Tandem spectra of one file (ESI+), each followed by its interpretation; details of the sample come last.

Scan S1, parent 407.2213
[105.070,16][C8H9+] [151.039,5][C8H7O3+] [163.039,12][C9H7O3+] [181.050,6][C9H9O4+] [219.102,100][C13H15O3+] [275.164,26][C17H23O3+] [283.097,6][C17H15O4+] [407.223,10][precursor]
-> Composition C26H31O4+; not identified further. Confidence 0.96. RT = 11.2 min

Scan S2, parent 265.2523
[81.071,14][C6H9+] [109.102,15][C8H13+] [121.102,14][C9H13+] [125.096,22][C8H13O+] [135.117,15][C10H15+] [139.111,17][C9H15O+] [153.128,28][C10H17O+] [181.159,19][C12H21O+] [209.190,16][C14H25O+] [265.252,100][precursor]
-> Composition C18H33O+; not identified further. Confidence 1.00. RT = 11.2 min

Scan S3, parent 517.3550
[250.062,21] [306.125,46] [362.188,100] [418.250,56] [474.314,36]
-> Not annotated. RT = 11.2 min

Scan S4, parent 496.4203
[85.102,17][C6H13+] [89.060,100] [97.102,5][C7H13+] [133.086,66] [177.112,15] [283.175,14][C12H27O7+] [479.394,16][C26H55O7+]
-> Likely formula C26H54O7 ([M+NH4]+, ion C26H58NO7+). Class: Organooxygen compounds. Confidence 1.00. RT = 11.3 min.
Possible structures for C26H54O7 [M+NH4]+ (probability): 3,6,9,12,15,18-Hexaoxadotriacontan-1-ol, CCCCCCCCCCCCCCOCCOCCOCCOCCOCCOCCO (58%); something else (42%)

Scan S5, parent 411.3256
[81.070,7][C6H9+] [83.086,8][C6H11+] [95.086,6][C7H11+] [173.096,70][C12H13O+] [175.112,24][C12H15O+] [191.107,100][C12H15O2+] [213.127,9] [215.143,11][C15H19O+] [393.315,38][C28H41O+] [411.326,37][precursor]
-> Composition C28H43O2+; not identified further. Class: Steroids and steroid derivatives. Confidence 1.00. RT = 11.6 min

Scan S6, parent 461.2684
[105.070,5][C8H9+] [205.086,22][C12H13O3+] [217.085,40][C13H13O3+] [273.149,30][C17H21O3+] [319.132,14][C21H19O3+] [337.143,100][C21H21O4+] [393.207,5][C25H29O4+]
-> Composition C30H37O4+; not identified further. Confidence 0.95. RT = 11.6 min

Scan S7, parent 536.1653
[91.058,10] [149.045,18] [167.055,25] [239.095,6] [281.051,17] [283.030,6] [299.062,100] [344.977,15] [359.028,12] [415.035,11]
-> Unknown. RT = 11.7 min

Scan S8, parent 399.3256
[173.096,76][C12H13O+] [175.112,25][C12H15O+] [191.107,100][C12H15O2+] [201.128,6][C14H17O+] [213.128,8][C15H17O+] [227.143,10][C16H19O+] [229.159,7][C16H21O+] [241.160,6][C17H21O+] [381.315,46][C27H41O+] [399.326,34][precursor]
-> Likely formula C27H42O2 ([M+H]+, ion C27H43O2+). Class: Steroids and steroid derivatives. Confidence 0.91. RT = 11.7 min.
Possible structures for C27H42O2 [M+H]+ (probability): CC(C)CCCC(C)C1CCC2C3=C(CCC21C)C1(C)CCC(O)CC1=CC3=O (44%); CC1=C(C=CC2=CCCC3(C)C2CCC3C(C)CCCC(C)C)CC(O)CC1=O (6%); something else (50%)

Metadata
Source given for the study: environmental samples
Instrument: Q Exactive
Preparation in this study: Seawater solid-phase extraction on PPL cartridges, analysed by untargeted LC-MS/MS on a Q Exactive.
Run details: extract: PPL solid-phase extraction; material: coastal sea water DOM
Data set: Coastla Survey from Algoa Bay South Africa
